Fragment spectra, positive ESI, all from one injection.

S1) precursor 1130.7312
79.055	319	C6H7+
81.034	183	C5H5O+
81.070	555	C6H9+
86.072	119	C3H8N3+
87.080	142
91.055	278	C7H7+
93.070	532	C7H9+
95.050	204	C6H7O+
95.086	999	C7H11+
100.087	264	C4H10N3+
105.070	431	C8H9+
107.086	705	C8H11+
109.065	179	C7H9O+
109.102	416	C8H13+
119.086	359	C9H11+
121.101	296	C9H13+
123.081	118	C8H11O+
123.117	137	C9H15+
131.086	169	C10H11+
133.101	239	C10H13+
135.117	160	C10H15+
145.102	164	C11H13+
159.117	268	C12H15+
161.133	144	C12H17+
187.111	165	C13H15O+
196.180	195	C11H22N3+
374.353	990	C24H44N3+
1130.741	168	C58H104N3O18+ precursor
Composition C58H104N3O18+; not identified further. Class: Macrolides and analogues. (p = 0.98). Retention 9.5 min.

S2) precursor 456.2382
79.055	144	C6H7+
81.070	76	C6H9+
85.065	171	C5H9O+
91.055	149	C7H7+
93.070	255	C7H9+
95.050	82	C6H7O+
95.086	110	C7H11+
105.070	239	C8H9+
107.086	999	C8H11+
109.065	90	C7H9O+
117.070	81	C9H9+
119.086	231	C9H11+
123.081	79	C8H11O+
131.086	214	C10H11+
133.101	158	C10H13+
144.093	109	C11H12+•
145.101	91	C11H13+
159.117	750	C12H15+
161.132	230	C12H17+
169.101	132	C13H13+
172.088	575	C12H12O+•
187.112	557	C13H15O+
188.092	124	C8H14NO4+
189.127	246	C13H17O+
218.117	87	C13H16NO2+
232.133	90	C14H18NO2+
260.128	113	C15H18NO3+
362.160	107	C19H24NO6+
Composition C26H34NO6+; not identified further. (p = 0.97). Retention 10.1 min.

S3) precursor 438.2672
79.055	202	C6H7+
81.070	52	C6H9+
91.055	106	C7H7+
93.070	145	C7H9+
95.050	43	C6H7O+
105.070	193	C8H9+
107.086	999	C8H11+
109.065	45	C7H9O+
119.086	233	C9H11+
131.086	102	C10H11+
133.101	142	C10H13+
147.117	58	C11H15+
161.096	80	C11H13O+
161.132	338	C12H17+
189.127	263	C13H17O+
218.117	71	C13H16NO2+
Best formula C24H39NO4S as [M+H]+; not identified further. Retention 9.6 min.

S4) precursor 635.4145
81.071	338	C6H9+
91.055	145	C7H7+
93.070	361	C7H9+
95.086	497	C7H11+
97.102	149	C7H13+
105.070	230	C8H9+
107.086	705	C8H11+
109.065	395	C7H9O+
109.102	531	C8H13+
111.081	213
119.086	352	C9H11+
121.101	514	C9H13+
123.081	390	C8H11O+
123.117	150	C9H15+
125.096	469	C8H13O+
131.086	142	C10H11+
133.101	261	C10H13+
135.081	194	C9H11O+
135.117	205	C10H15+
137.096	245
145.101	170	C11H13+
147.117	230	C11H15+
149.096	482	C10H13O+
149.133	152	C11H17+
159.117	306	C12H15+
161.133	201	C12H17+
167.107	999
173.133	153	C13H17+
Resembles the [M+H]+ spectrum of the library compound (C=C(C)C(O)CCC(C)(O)C1(O)CCC2(C)C1C(OC(C)=O)CC1C3(C)CCC(OC(=O)CC(=O)O)C(C)(C)C3CCC12C, m/z 621.3997); the precursor differs by +CH2. Likely C36H58O9, observed as [M+H]+. The link is tentative. Retention 11.0 min.

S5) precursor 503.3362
81.070	85	C6H9+
93.070	127	C7H9+
95.086	173	C7H11+
105.070	99	C8H9+
107.086	257	C8H11+
109.065	190	C7H9O+
109.102	275	C8H13+
111.081	275	C7H11O+
113.096	101	C7H13O+
119.086	187	C9H11+
121.101	132	C9H13+
123.081	80	C8H11O+
131.086	75	C10H11+
133.101	139	C10H13+
139.075	291	C8H11O2+
147.117	89	C11H15+
149.060	80	C9H9O2+
151.112	115	C10H15O+
159.117	102	C12H15+
161.132	191	C12H17+
167.070	999	C9H11O3+
171.117	80	C13H15+
173.132	125	C13H17+
189.127	124	C13H17O+
209.117	95	C12H17O3+
223.132	83	C13H19O3+
331.226	111
467.316	169	C30H43O4+
Tentative composition C30H47O6+. (p = 0.77). Retention 10.6 min.

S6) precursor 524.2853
93.070	232	C7H9+
95.086	302	C7H11+
105.070	138	C8H9+
107.086	464	C8H11+
108.089	147
119.086	151	C9H11+
124.039	190	C6H6NO2+
133.101	121	C10H13+
152.034	999	C7H6NO3+
153.038	362
159.117	223	C12H15+
161.132	132	C12H17+
172.088	170	C12H12O+•
178.086	210	C10H12NO2+
179.090	115
187.112	143	C13H15O+
189.127	130	C13H17O+
192.102	189	C11H14NO2+
193.106	132
208.097	358	C11H14NO3+
209.100	242
218.081	107	C12H12NO3+
236.092	876	C12H14NO4+
237.095	699
238.107	124	C12H16NO4+
239.111	115
268.118	455	C13H18NO5+
269.121	408	C20H15N+•
Composition C27H42NO9+; not identified further. (p = 0.93). Retention 9.5 min.

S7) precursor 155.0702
71.050	93	C4H7O+
79.055	249	C6H7+
81.034	29	C5H5O+
81.070	488	C6H9+
85.029	51	C4H5O2+
85.065	230	C5H9O+
91.055	62	C7H7+
93.070	57	C7H9+
95.050	437	C6H7O+
95.086	165
96.057	422
97.065	148	C6H9O+
99.044	28	C5H7O2+
99.081	201	C6H11O+
107.086	25
109.065	454	C7H9O+
109.101	226
111.044	144	C6H7O2+
111.081	106	C7H11O+
113.964	20
119.086	32
123.044	37	C7H7O2+
127.075	81	C7H11O2+
127.112	55
137.060	26	C8H9O2+
137.096	42
153.070	23
155.070	999	C8H11O3+ precursor
Composition C8H11O3+; not identified further. (p = 0.99). Retention 9.3 min.

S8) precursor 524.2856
81.070	198	C6H9+
93.070	320	C7H9+
95.086	468	C7H11+
105.070	292	C8H9+
107.086	698	C8H11+
108.089	176
119.086	341	C9H11+
124.039	193	C6H6NO2+
131.086	221	C10H11+
133.101	237	C10H13+
152.034	999	C7H6NO3+
153.038	368
159.117	846	C12H15+
160.120	488
169.101	175	C13H13+
172.088	707	C12H12O+•
173.092	424
178.086	188	C10H12NO2+
187.112	674	C13H15O+
188.115	470
189.127	190	C13H17O+
192.102	184	C11H14NO2+
208.097	408	C11H14NO3+
209.100	242
236.092	933	C12H14NO4+
237.095	760
268.118	431	C13H18NO5+
269.121	377	C20H15N+•
Composition C27H42NO9+; not identified further. (p = 0.93). Retention 9.5 min.

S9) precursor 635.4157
81.071	566	C6H9+
85.065	303	C5H9O+
91.055	327	C7H7+
93.070	500	C7H9+
95.086	668	C7H11+
105.070	360	C8H9+
107.086	999	C8H11+
109.065	677	C7H9O+
109.102	964	C8H13+
111.081	346	C7H11O+
119.086	740	C9H11+
121.101	640	C9H13+
123.081	546	C8H11O+
125.096	551	C8H13O+
133.101	409	C10H13+
135.081	263	C9H11O+
135.117	366	C10H15+
137.096	536	C9H13O+
147.117	348	C11H15+
149.096	888	C10H13O+
149.133	504	C11H17+
159.117	472	C12H15+
161.133	338	C12H17+
165.091	290	C10H13O2+
167.107	496	C10H15O2+
173.133	243	C13H17+
177.127	237	C12H17O+
183.102	487	C10H15O3+
Composition C36H59O9+; not identified further. (p = 0.98). Retention 10.7 min.

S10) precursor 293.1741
79.055	79	C6H7+
81.070	473	C6H9+
83.086	177	C6H11+
93.070	141	C7H9+
95.086	605	C7H11+
97.102	172	C7H13+
105.070	63	C8H9+
107.086	170	C8H11+
109.101	349	C8H13+
111.081	82	C7H11O+
119.086	84	C9H11+
121.101	144	C9H13+
123.081	88	C8H11O+
123.117	172	C9H15+
133.101	68	C10H13+
135.117	117	C10H15+
137.096	58	C9H13O+
137.132	61	C10H17+
139.075	76	C8H11O2+
145.101	57	C11H13+
147.117	60	C11H15+
149.132	58	C11H17+
159.117	83	C12H15+
163.112	229	C11H15O+
164.120	195	C11H16O+•
167.070	140	C9H11O3+
275.163	95
293.175	999	C17H25O4+ precursor
Composition C17H25O4+; not identified further. (p = 0.99). Retention 10.1 min.

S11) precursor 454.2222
91.055	287	C7H7+
93.070	264	C7H9+
95.086	176	C7H11+
96.045	180	C5H6NO+
105.070	380	C8H9+
107.086	981	C8H11+
109.065	237	C7H9O+
110.060	201	C6H8NO+
117.070	173	C9H9+
119.086	333	C9H11+
131.086	351	C10H11+
144.093	214	C11H12+•
145.101	163	C11H13+
149.096	196	C10H13O+
150.091	368	C9H12NO+
151.099	592	C9H13NO+•
152.034	307	C7H6NO3+
159.117	999	C12H15+
169.101	208	C13H13+
172.088	944	C12H12O+•
187.112	669	C13H15O+
232.060	182	C12H10NO4+
286.108	164	C16H16NO4+
338.139	169	C20H20NO4+
376.191	278	C24H26NO3+
386.175	176	C25H24NO3+
404.185	472	C25H26NO4+
422.196	564	C25H28NO5+
Composition C26H32NO6+; not identified further. (p = 0.94). Retention 10.8 min.

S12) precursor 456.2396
79.055	149	C6H7+
81.070	86	C6H9+
85.065	133	C5H9O+
91.055	144	C7H7+
93.070	298	C7H9+
95.050	79	C6H7O+
95.086	122	C7H11+
105.070	255	C8H9+
107.086	999	C8H11+
108.089	73
109.065	109	C7H9O+
109.101	88	C8H13+
119.086	270	C9H11+
131.086	188	C10H11+
133.101	241	C10H13+
145.102	79	C11H13+
147.117	75	C11H15+
159.117	408	C12H15+
160.121	104
161.133	248	C12H17+
172.088	274	C12H12O+•
173.093	80
187.112	296	C13H15O+
189.128	267	C13H17O+
218.118	95	C13H16NO2+
348.150	80
424.212	89	C25H30NO5+
456.244	367	C26H34NO6+ precursor
Composition C26H34NO6+; not identified further. (p = 0.97). Retention 10.5 min.

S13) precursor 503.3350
81.070	103	C6H9+
91.055	81	C7H7+
93.070	168	C7H9+
95.086	173	C7H11+
105.070	118	C8H9+
107.086	279	C8H11+
109.065	97	C7H9O+
109.102	219	C8H13+
111.081	317	C7H11O+
113.096	96	C7H13O+
119.086	161	C9H11+
121.101	149	C9H13+
123.081	92	C8H11O+
125.096	83	C8H13O+
133.101	137	C10H13+
135.117	211	C10H15+
139.075	304	C8H11O2+
145.101	101	C11H13+
147.117	131	C11H15+
149.060	82	C9H9O2+
157.101	82	C12H13+
159.117	201	C12H15+
161.133	103	C12H17+
167.070	999	C9H11O3+
171.117	97	C13H15+
173.132	174	C13H17+
249.148	116	C15H21O3+
449.305	85	C30H41O3+
Tentative composition C30H47O6+. (p = 0.77). Retention 10.4 min.

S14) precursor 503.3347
79.055	255	C6H7+
81.071	434	C6H9+
91.055	257	C7H7+
93.070	500	C7H9+
95.086	990	C7H11+
105.070	453	C8H9+
107.086	999	C8H11+
109.065	468	C7H9O+
109.102	940	C8H13+
111.081	526	C7H11O+
113.096	280	C7H13O+
119.086	537	C9H11+
121.101	655	C9H13+
123.081	547	C8H11O+
125.096	300	C8H13O+
133.101	591	C10H13+
135.117	336	C10H15+
139.075	397	C8H11O2+
147.117	406	C11H15+
149.096	424	C10H13O+
151.112	261	C10H15O+
159.117	458	C12H15+
161.133	365	C12H17+
167.070	797	C9H11O3+
173.133	363	C13H17+
459.309	915
467.315	260	C30H43O4+
503.334	490	C30H47O6+ precursor
Composition C30H47O6+; not identified further. (p = 0.99). Retention 10.9 min.

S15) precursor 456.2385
79.055	195	C6H7+
81.070	120	C6H9+
91.055	174	C7H7+
93.070	250	C7H9+
95.050	93	C6H7O+
95.086	124	C7H11+
105.070	235	C8H9+
107.086	681	C8H11+
117.070	115	C9H9+
119.086	167	C9H11+
129.070	87	C10H9+
131.086	281	C10H11+
133.101	117	C10H13+
144.093	124	C11H12+•
154.050	133	C7H8NO3+
159.081	121	C11H11O+
159.117	584	C12H15+
161.132	120	C12H17+
169.101	113	C13H13+
172.088	455	C12H12O+•
187.112	426	C13H15O+
189.127	132	C13H17O+
202.050	90	C11H8NO3+
234.076	81	C12H12NO4+
246.076	97	C13H12NO4+
348.144	999	C18H22NO6+
438.228	122	C26H32NO5+
456.238	80	C26H34NO6+ precursor
Composition C26H34NO6+; not identified further. (p = 0.97). Retention 10.7 min.

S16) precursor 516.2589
79.055	95	C6H7+
85.065	316	C5H9O+
91.055	180	C7H7+
93.070	149	C7H9+
105.070	250	C8H9+
107.086	380	C8H11+
109.065	105	C7H9O+
117.070	129	C9H9+
119.086	308	C9H11+
131.086	287	C10H11+
133.101	138	C10H13+
144.094	161	C11H12+•
149.096	162	C10H13O+
157.101	114	C12H13+
159.081	127	C11H11O+
159.117	999	C12H15+
160.120	390
161.135	158
172.088	278	C12H12O+•
173.095	98
184.062	113	C8H10NO4+
187.112	325	C13H15O+
188.115	105
191.143	260	C13H19O+
192.146	112
436.207	116
454.219	234
486.242	125
Composition C28H38NO8+; not identified further. (p = 0.94). Retention 10.4 min.

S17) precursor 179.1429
79.055	22	C6H7+
81.070	53	C6H9+
83.050	22	C5H7O+
83.086	17	C6H11+
91.055	18	C7H7+
93.070	47	C7H9+
95.086	100	C7H11+
97.065	123	C6H9O+
105.070	83	C8H9+
107.086	37	C8H11+
109.065	68	C7H9O+
109.101	28	C8H13+
111.081	274	C7H11O+
119.086	93	C9H11+
121.101	57	C9H13+
123.081	150	C8H11O+
133.101	47	C10H13+
135.117	73	C10H15+
137.096	23	C9H13O+
161.132	180	C12H17+
179.143	999	C12H19O+ precursor
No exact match. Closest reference: 10-Hydroxydecanoic acid, O=C(O)CCCCCCCCCO ([M+H-2H2O]+ 153.1274), shifted by +26.0157 (+C2H2). That gives C12H19O+. Suggests C2H2 more (two carbons and a double bond). Treat the relationship as a lead only. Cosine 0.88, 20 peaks. Retention 10.4 min.

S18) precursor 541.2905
75.045	442	C3H7O2+
85.065	215	C5H9O+
105.070	274	C8H9+
107.086	374	C8H11+
110.060	597	C6H8NO+
119.086	408	C9H11+
131.086	299	C10H11+
149.096	222	C10H13O+
157.101	247	C12H13+
159.081	267	C11H11O+
159.117	954	C12H15+
161.071	285	C9H9N2O+
172.088	439	C12H12O+•
173.096	432	C12H13O+
175.112	395	C12H15O+
187.112	776	C13H15O+
189.066	999	C10H9N2O2+
190.050	257	C10H8NO3+
196.043	213
207.022	290
213.065	230	C12H9N2O2+
217.097	575	C12H13N2O2+
231.113	304	C13H15N2O2+
273.123	254	C15H17N2O3+
275.139	283	C15H19N2O3+
305.149	819	C16H21N2O4+
338.105	461
541.297	237	C30H41N2O7+ precursor
Composition C30H41N2O7+; not identified further. (p = 0.98). Retention 9.6 min.

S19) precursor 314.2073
72.081	82	C4H10N+
83.061	69	C4H7N2+
84.045	102	C4H6NO+
84.081	63	C5H10N+
86.061	222	C4H8NO+
86.097	101	C5H12N+
94.066	49	C6H8N+
96.081	179	C6H10N+
110.060	130	C6H8NO+
110.097	86	C7H12N+
113.108	398	C6H13N2+
127.123	163	C7H15N2+
137.107	65	C8H13N2+
142.159	106	C9H20N+
155.118	999	C8H15N2O+
169.134	609	C9H17N2O+
172.133	54	C9H18NO2+
201.123	62	C9H17N2O3+
215.139	95	C10H19N2O3+
268.097	44
268.202	223	C14H26N3O2+
278.211	142
296.092	69
296.196	64
296.223	50
314.207	234	C15H28N3O4+ precursor
C15H28N3O4+; most likely C15H27N3O4 as [M+H]+. No structure assigned. (p = 0.84). Retention 9.1 min.

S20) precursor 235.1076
93.070	35	C7H9+
105.070	61	C8H9+
107.086	48	C8H11+
119.086	133	C9H11+
121.101	50	C9H13+
133.101	94	C10H13+
147.117	93	C11H15+
148.075	61	C9H10NO+
160.076	69	C10H10NO+
161.132	96
162.055	38	C9H8NO2+
163.050	238	C8H7N2O2+
175.050	69	C9H7N2O2+
175.112	46
175.148	90
177.066	61	C9H9N2O2+
188.071	86	C11H10NO2+
189.066	67	C10H9N2O2+
189.102	46	C11H13N2O+
190.086	62	C11H12NO2+
191.081	41	C10H11N2O2+
200.070	68	C12H10NO2+
204.089	217	C11H12N2O2+•
205.097	472	C11H13N2O2+
207.113	62	C11H15N2O2+
217.097	186	C12H13N2O2+
217.158	49
235.108	999	C12H15N2O3+ precursor
Composition C12H15N2O3+; not identified further. (p = 0.99). Retention 9.2 min.

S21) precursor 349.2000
79.055	242	C6H7+
81.070	624	C6H9+
93.070	429	C7H9+
95.086	739	C7H11+
99.044	876	C5H7O2+
105.070	311	C8H9+
107.086	588	C8H11+
109.029	289	C6H5O2+
109.101	570	C8H13+
119.086	387	C9H11+
121.101	624	C9H13+
123.081	368	C8H11O+
127.039	999	C6H7O3+
127.112	412	C8H15O+
133.101	400	C10H13+
135.080	236	C9H11O+
135.117	344	C10H15+
137.096	279	C9H13O+
139.112	645	C9H15O+
145.101	243	C11H13+
147.117	248	C11H15+
149.132	235	C11H17+
151.112	339	C10H15O+
155.107	308	C9H15O2+
161.096	310	C11H13O+
247.133	303	C15H19O3+
315.195	443
333.205	378
Composition C20H29O5+; not identified further. Another ion of the same compound would help confirm this. (p = 0.95). Retention 10.2 min.

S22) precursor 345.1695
81.070	168	C6H9+
83.013	999	C4H3O2+
83.086	119	C6H11+
91.055	122	C7H7+
93.070	206	C7H9+
95.086	269	C7H11+
105.070	213	C8H9+
107.086	316	C8H11+
109.065	112	C7H9O+
109.101	138	C8H13+
119.086	280	C9H11+
121.065	219	C8H9O+
121.101	272	C9H13+
123.081	507	C8H11O+
127.039	163	C6H7O3+
133.101	201	C10H13+
143.034	755	C6H7O4+
145.101	128	C11H13+
147.117	170	C11H15+
149.096	169	C10H13O+
149.133	139	C11H17+
159.117	119	C12H15+
161.096	178	C11H13O+
161.133	115	C12H17+
169.049	172	C8H9O4+
183.065	199	C9H11O4+
189.127	531	C13H17O+
203.143	124	C14H19O+
Composition C20H25O5+; not identified further. (p = 1.00). Retention 10.0 min.

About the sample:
Source: Streptomyces sp. 11-1-2
Instrument: Q Exactive
Study design: Streptomyces sp. 11-1-2, a potato scab pathogen, was cultured on two nutrient-rich agar media to profile its specialized metabolites, including the phytotoxins nigericin and geldanamycin. Extracts from strain cultures were compared with medium-only controls.
Preparation in this study: Agar plate cultures extracted with ethyl acetate, dried, redissolved in methanol; Vanquish UHPLC, C18 column, water/acetonitrile with formic acid gradient, Q Exactive Orbitrap, mixed polarity mode.
Genotype: wild type
Strain: 11-1-2
Time: 14 days
Medium: yeast extract-malt extract-starch agar
Material: agar culture ethyl acetate extract
Study: Metabolomics of plant pathogen Streptomyces sp. 11-1-2
Tags: Streptomyces, Phytotoxin, Plant pathogen, metabolomics
